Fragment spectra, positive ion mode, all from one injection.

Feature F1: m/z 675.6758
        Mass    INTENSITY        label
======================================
    338.3416          999  C22H44NO+
    321.3152          321   C22H41O+
     97.1017          205     C7H13+
     83.0862          177     C6H11+
    303.3044          169    C22H39+
     95.0861          168     C7H11+
     81.0707          149      C6H9+
    109.1016          109     C8H13+
    135.1166          108
    111.1175           93     C8H15+
    121.1013           91
    149.1324           69    C11H17+
    163.1481           64    C12H19+
    123.1172           54     C9H15+
    114.0914           53   C6H12NO+
     85.1016           52     C6H13+
    107.0860           49     C8H11+
    111.0809           49    C7H11O+
    226.2158           47
    100.0759           45   C5H10NO+
     93.0706           41      C7H9+
    156.1380           40   C9H18NO+
     97.0651           35
    137.1327           34
    184.1699           33
    125.0965           31
    177.1635           31
Ion formula C44H87N2O2+; adduct and structure open. Confidence 0.99. RT 8.3 min.

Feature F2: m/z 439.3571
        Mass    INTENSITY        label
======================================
    439.3572          999  precursor
    121.0651          118     C8H9O+
    259.1692          105  C17H23O2+
    149.0960           55   C10H13O+
    109.1015           24     C8H13+
    121.1012           23
     93.0705           20      C7H9+
    135.0805           19    C9H11O+
     95.0859           19     C7H11+
    137.0962           18    C9H13O+
    199.1484           17    C15H19+
    165.0908           16  C10H13O2+
    107.0861           15     C8H11+
    241.1593           14   C17H21O+
    177.1643           14    C13H21+
    301.2527           13   C21H33O+
    231.1759           13   C16H23O+
    173.0962           12   C12H13O+
    123.1170           12     C9H15+
     91.0549           11      C7H7+
    163.1121           11   C11H15O+
    224.1464           11
    293.1898           11
    147.1167           11
    263.0168           11
     83.0860           10     C6H11+
    270.1216           10
    159.1167           10    C12H15+
Ion formula C30H47O2+; adduct and structure open. Confidence 1.00. RT 8.2 min.

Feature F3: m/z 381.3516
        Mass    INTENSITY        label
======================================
    381.3518          999  precursor
    145.1013          458
    159.1170          374    C12H15+
     81.0705          360      C6H9+
    133.1013          310
    147.1169          259
     95.0861          200     C7H11+
    173.1328          147    C13H17+
    105.0702          135      C8H9+
    109.1016          132     C8H13+
    107.0858          116     C8H11+
    161.1325          106    C12H17+
    119.0857          104     C9H11+
    131.0858           99    C10H11+
    213.1636           98    C16H21+
     97.1019           98     C7H13+
     83.0862           87     C6H11+
    199.1481           86    C15H19+
     93.0704           80      C7H9+
    241.1953           80    C18H25+
    111.1172           79     C8H15+
    117.0703           78      C9H9+
    157.1013           77    C12H13+
    121.1014           73
    123.1171           73     C9H15+
    255.2115           68    C19H27+
     91.0546           66      C7H7+
    135.1172           66
Ion formula C28H45+; adduct and structure open. Confidence 0.97. RT 8.1 min.

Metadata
Organism: Mus musculus
Instrument: Q Exactive
Study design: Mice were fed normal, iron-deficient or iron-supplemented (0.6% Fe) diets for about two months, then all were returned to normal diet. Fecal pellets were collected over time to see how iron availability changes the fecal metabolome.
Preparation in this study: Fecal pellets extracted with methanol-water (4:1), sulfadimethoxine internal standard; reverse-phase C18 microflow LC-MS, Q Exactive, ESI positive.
Material: feces
Method: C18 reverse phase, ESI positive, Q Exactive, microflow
Health: healthy
Time: day 68
Treatment: iron-supplemented diet (0.6% Fe)
Extract: methanol-water (4:1)
Title: 09182020 Mouse diet study microflow
